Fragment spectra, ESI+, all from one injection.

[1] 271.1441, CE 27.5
Dominant [40-100%]:
211.0992 [C14H13NO+•] 226.1226 [C15H16NO+ (loss of CH3NO)] 228.1255 [C14H16N2O+•] 243.1492 [C15H19N2O+ (loss of CO)] 271.1441 [C16H19N2O2+ precursor]
Intermediate [10-40%]:
108.0812 [C7H10N+] 183.1043 [C13H13N+•] 196.0756 [C13H10NO+ (loss of C3H9NO)] 197.0834 [C13H11NO+•] 198.1279 [C14H16N+ (loss of C2H3NO2)] 199.0866 [C12H11N2O+ (loss of C4H8O)] 213.1024 [C13H13N2O+ (loss of C3H6O)] 227.1176 [C14H15N2O+ (loss of C2H4O)] 256.1207 [C15H16N2O2+•]
Minor [0-10%]:
79.0549 [C6H7+] 96.0812 [C6H10N+] 169.0885 214.1092 215.1542 [C14H19N2+ (loss of C2O2)] 242.1047 253.1337 [C16H17N2O+ (loss of H2O)] 254.1163
Which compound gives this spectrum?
Ion C16H19N2O2+, likely [M+H]+ of C16H18N2O2; structure open.

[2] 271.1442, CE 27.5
Dominant [40-100%]:
226.1227 [C15H16NO+ (loss of CH3NO)] 271.1441 [C16H19N2O2+ precursor]
Intermediate [10-40%]:
108.0812 [C7H10N+] 197.0836 [C13H11NO+•] 198.1280 [C14H16N+ (loss of C2H3NO2)] 199.0866 [C12H11N2O+ (loss of C4H8O)] 211.0993 [C14H13NO+•] 213.1023 [C13H13N2O+ (loss of C3H6O)] 227.1176 [C14H15N2O+ (loss of C2H4O)] 228.1257 [C14H16N2O+•] 243.1493 [C15H19N2O+ (loss of CO)] 255.1128 [C15H15N2O2+ (loss of CH4)] 256.1206 [C15H16N2O2+•]
Minor [0-10%]:
96.0814 [C6H10N+] 159.0805 [C11H11O+] 168.0810 [C12H10N+] 169.0888 [C12H11N+•] 183.1040 [C13H13N+•] 196.0757 [C13H10NO+ (loss of C3H9NO)] 214.1097 [C13H14N2O+•] 215.1547 [C14H19N2+ (loss of C2O2)] 253.1345 [C16H17N2O+ (loss of H2O)]
What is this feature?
Ion C16H19N2O2+, likely [M+H]+ of C16H18N2O2; structure open.

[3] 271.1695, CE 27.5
Dominant [40-100%]:
117.0702 [C9H9+] 145.0648 [C10H9O+] 241.0972 271.1696 [C18H23O2+ precursor]
Intermediate [10-40%]:
55.0551 [C4H7+] 67.0551 [C5H7+] 79.0549 [C6H7+] 81.0706 [C6H9+] 91.0548 [C7H7+] 105.0703 [C8H9+] 107.0860 [C8H11+] 115.0545 [C9H7+] 119.0858 [C9H11+] 128.0624 [C10H8+•] 131.0857 [C10H11+] 143.0856 [C11H11+] 155.0857 [C12H11+] 157.1013 [C12H13+] 159.0805 [C11H11O+] 213.1017 253.1590 [C18H21O+ (loss of H2O)] 256.1207
Which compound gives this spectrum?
Composition C18H23O2+; not identified further.

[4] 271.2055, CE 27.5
Dominant [40-100%]:
271.2057 [C19H27O+ precursor]
Intermediate [10-40%]:
67.0551 [C5H7+] 69.0706 [C5H9+] 81.0706 [C6H9+] 91.0548 [C7H7+] 93.0706 [C7H9+] 95.0496 [C6H7O+] 95.0861 [C7H11+] 105.0703 [C8H9+] 107.0861 [C8H11+] 109.0653 [C7H9O+] 109.1016 [C8H13+] 119.0858 [C9H11+] 121.1016 [C9H13+] 131.0858 [C10H11+] 133.1013 [C10H13+] 135.0805 [C9H11O+] 145.1015 [C11H13+] 147.1167 [C11H15+] 159.1170 [C12H15+] 175.1488 [C13H19+ (loss of C6H8O)] 183.1171 [C14H15+ (loss of C5H12O)]
Identity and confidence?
Composition C19H27O+; not identified further.

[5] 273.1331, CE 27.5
Dominant [40-100%]:
125.0963 [C8H13O+] 153.0910 [C9H13O2+]
Intermediate [10-40%]:
55.0187 [C3H3O+] 79.0549 [C6H7+] 91.0548 [C7H7+] 93.0704 [C7H9+] 107.0859 [C8H11+] 135.0805 [C9H11O+] 181.0859 [C10H13O3+ (loss of C3H8O3)] 273.1335 [C13H21O6+ precursor]
Minor [0-10%]:
55.0551 [C4H7+] 57.0343 [C3H5O+] 81.0705 [C6H9+] 97.1016 [C7H13+] 111.0445 [C6H7O2+] 117.0701 [C9H9+] 199.0968 [C10H15O4+ (loss of C3H6O2)]
What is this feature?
Composition C13H21O6+; not identified further.

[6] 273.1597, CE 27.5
Dominant [40-100%]:
122.0967 [C8H12N+]
Intermediate [10-40%]:
152.0707 [C8H10NO2+] 273.1595 [C16H21N2O2+ precursor]
Minor [0-10%]:
107.0734
Best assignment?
Composition C16H21N2O2+; not identified further.

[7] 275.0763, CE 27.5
Dominant [40-100%]:
69.0343 [C4H5O+] 85.0291 [C4H5O2+] 98.9759 127.0392 [C6H7O3+]
Intermediate [10-40%]:
56.9657 57.0344 [C3H5O+] 81.0342 [C5H5O+] 83.0499 [C5H7O+] 97.0290 [C5H5O2+] 99.0446 [C5H7O2+] 109.0289 [C6H5O2+] 110.9757 116.9863 145.0496 [C6H9O4+] 219.0177 237.0282
Minor [0-10%]:
55.0188 [C3H3O+] 71.0136 [C3H3O2+] 71.0500 [C4H7O+] 73.0293 [C3H5O2+] 128.9863 134.9967
Identity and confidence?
Composition C11H15O8+; not identified further.

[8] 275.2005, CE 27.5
Dominant [40-100%]:
191.1431 [C13H19O+ (loss of C5H8O)]
Intermediate [10-40%]:
69.0707 [C5H9+] 111.0808 [C7H11O+] 123.0807 [C8H11O+] 135.0806 [C9H11O+] 181.1223 [C11H17O2+ (loss of C7H10)] 275.2007 [C18H27O2+ precursor]
Minor [0-10%]:
81.0705 [C6H9+] 93.0705 [C7H9+] 95.0861 [C7H11+] 107.0857 [C8H11+] 121.1014 [C9H13+] 122.0728 145.1015 [C11H13+] 176.1199
Which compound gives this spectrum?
Composition C18H27O2+; not identified further.
Structure candidates for C18H26O2 [M+H]+, most likely first: CC(=O)C=CC=C(C)C=CC12OC1(C)CCCC2(C)C (0.36); CC(=O)CCC=C(C)C=CC1=C(C)C(=O)CCC1(C)C (0.17); CC(=O)CCC=C(C)C=CC1C(C)=CC(=O)CC1(C)C (0.04); CC(=O)C=CC1(C)C(C)CCC2(C)C(C)=CC(=O)CC21 (0.04); not listed (0.39)

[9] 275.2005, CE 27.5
Dominant [40-100%]:
105.0703 [C8H9+] 275.2004 [C18H27O2+ precursor]
Intermediate [10-40%]:
55.0551 [C4H7+] 67.0550 [C5H7+] 79.0549 [C6H7+] 81.0705 [C6H9+] 91.0548 [C7H7+] 93.0704 [C7H9+] 95.0860 [C7H11+] 107.0859 [C8H11+] 117.0700 [C9H9+] 119.0857 [C9H11+] 131.0856 [C10H11+] 133.1012 [C10H13+] 145.1011 [C11H13+] 147.1169 [C11H15+] 257.1900 [C18H25O+ (loss of H2O)]
Minor [0-10%]:
69.0706 [C5H9+] 109.1015 [C8H13+] 121.1013 [C9H13+] 149.0961 [C10H13O+] 159.1170 [C12H15+]
Annotation?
Composition C18H27O2+; not identified further. Likely class: Fatty Acyls.

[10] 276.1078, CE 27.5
Dominant [40-100%]:
138.0551 [C7H8NO2+]
Intermediate [10-40%]:
84.0451 [C4H6NO+] 96.0449 [C5H6NO+] 98.0605 [C5H8NO+] 126.0552 [C6H8NO2+] 144.0656 [C6H10NO3+] 168.0657 [C8H10NO3+]
Minor [0-10%]:
69.0344 [C4H5O+] 97.0288 [C5H5O2+] 109.0288 [C6H5O2+] 186.0762 [C8H12NO4+ (loss of C3H6O3)]
Annotation?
Composition C11H18NO7+; not identified further. Likely class: Organooxygen compounds.

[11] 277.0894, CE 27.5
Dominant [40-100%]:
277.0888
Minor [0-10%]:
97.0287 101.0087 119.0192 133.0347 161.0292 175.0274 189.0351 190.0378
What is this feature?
No confident match or formula.

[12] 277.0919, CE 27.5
Dominant [40-100%]:
69.0343 [C4H5O+] 85.0291 [C4H5O2+] 97.0290 [C5H5O2+] 115.0393 [C5H7O3+]
Intermediate [10-40%]:
80.0502 81.0343 [C5H5O+] 98.0607 98.9760 99.0445 [C5H7O2+] 116.0709 127.0393 [C6H7O3+] 161.0296
Minor [0-10%]:
55.0550 [C4H7+] 56.9655 57.0343 [C3H5O+] 70.0658 73.0291 [C3H5O2+] 96.0447 116.9861 119.0191 145.0494 [C6H9O4+] 173.0299 [C3H9O8+]
Which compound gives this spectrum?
Composition C11H17O8+; not identified further.
Structure candidates for C11H16O8 [M+H]+, most likely first: Ranunculin, O=C1C=CC(COC2OC(CO)C(O)C(O)C2O)O1 (0.24); O=C1C=CC(OC2OC(CO)C(O)C(O)C2O)CO1 (0.10); O=C1OCC=C1COC1OC(CO)C(O)C(O)C1O (0.06); not listed (0.60)

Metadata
Source given for the study: Lygodium japonicum
Acquired on: Q Exactive
Dataset: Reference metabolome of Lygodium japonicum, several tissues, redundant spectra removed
